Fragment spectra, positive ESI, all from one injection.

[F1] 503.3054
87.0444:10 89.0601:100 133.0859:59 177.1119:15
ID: [M+H]+ of undecaethylene glycol (C22H46O12); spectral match. OCCOCCOCCOCCOCCOCCOCCOCCOCCOCCOCCO. Belongs to Organic oxygen compounds / Organooxygen compounds. RT 3.0 min.
Fragment ions: 87.0444 = C4H7O2+ | 89.0601 = C4H9O2+ (*CCOCCO)

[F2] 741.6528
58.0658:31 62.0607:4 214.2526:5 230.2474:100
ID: No confident match or formula. RT 2.7 min.

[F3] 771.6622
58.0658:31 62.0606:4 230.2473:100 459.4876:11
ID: Unknown. RT 2.8 min.

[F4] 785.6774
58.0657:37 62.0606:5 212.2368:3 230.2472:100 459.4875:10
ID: Unassigned. RT 2.8 min.

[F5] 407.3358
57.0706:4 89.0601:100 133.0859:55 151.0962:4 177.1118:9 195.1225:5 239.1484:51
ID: Level 2: Laureth-5 | C22H46O6 | [M+H]+ | CCCCCCCCCCCCOCCOCCOCCOCCOCCO Chain, branch and double-bond positions are not determined. Compound class: Organic oxygen compounds / Organooxygen compounds. RT 3.0 min.
Fragment ions: 57.0706 = C4H9+ | 151.0962 = C6H15O4+ | 195.1225 = C8H19O5+ | 239.1484 = C10H23O6+ loss of C12H24

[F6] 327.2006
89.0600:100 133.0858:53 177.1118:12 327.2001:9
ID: C14H30O8, seen as [M+H]+; assigned to heptaethylene glycol, OCCOCCOCCOCCOCCOCCOCCO. Likely class: Organooxygen compounds. RT 2.8 min.
Fragment ions: 89.0600 = C4H9O2+ (*CCOCCO) | 327.2001 = precursor
Structure candidates for C14H30O8 [M+H]+, most likely first: 0.99 heptaethylene glycol, OCCOCCOCCOCCOCCOCCOCCO | 0.01 not listed

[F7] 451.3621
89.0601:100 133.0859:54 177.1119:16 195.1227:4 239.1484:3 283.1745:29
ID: C24H51O7+; most likely C24H50O7 as [M+H]+. No structure assigned. Likely class: Organooxygen compounds. RT 3.0 min.
Fragment ions: 283.1745 = C12H27O7+ loss of C12H24
Structure candidates for C24H50O7 [M+H]+, most likely first: 0.28 Hexaethylene glycol monododecyl ether, CCCCCCCCCCCCOCCOCCOCCOCCOCCOCCO | 0.06 CCCCCCCCCCC(C)OCCOCCOCCOCCOCCOCCO (in silico) | 0.66 not listed

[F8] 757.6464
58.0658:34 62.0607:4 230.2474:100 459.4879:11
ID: Not annotated. RT 2.9 min.

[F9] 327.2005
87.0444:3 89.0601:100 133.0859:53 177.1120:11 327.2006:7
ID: The ion is C14H31O8+. Likely class: Organooxygen compounds. RT 3.0 min.
Fragment ions: 89.0601 = C4H9O2+ | 327.2006 = precursor

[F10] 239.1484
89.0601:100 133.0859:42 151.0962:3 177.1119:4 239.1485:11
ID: The ion is C10H23O6+. Likely class: Organooxygen compounds. RT 3.0 min.
Fragment ions: 89.0601 = C4H9O2+ loss of C6H14O4 | 239.1485 = precursor

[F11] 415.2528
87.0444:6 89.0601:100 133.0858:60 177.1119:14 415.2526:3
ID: C18H38O10, [M+H]+: Nonaethylene glycol or an isomer (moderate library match). OCCOCCOCCOCCOCCOCCOCCOCCOCCO. Belongs to Organic oxygen compounds / Organooxygen compounds. RT 3.0 min.
Fragment ions: 87.0444 = C4H7O2+ | 89.0601 = C4H9O2+ | 415.2526 = precursor

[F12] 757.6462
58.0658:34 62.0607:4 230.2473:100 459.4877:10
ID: No annotation. RT 2.7 min.

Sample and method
Organism or sample type: Mus musculus
MS platform: q-exactive plus
Material: left ventricle, inner wall
Treatment: uninfected control
Health: healthy control
Dataset: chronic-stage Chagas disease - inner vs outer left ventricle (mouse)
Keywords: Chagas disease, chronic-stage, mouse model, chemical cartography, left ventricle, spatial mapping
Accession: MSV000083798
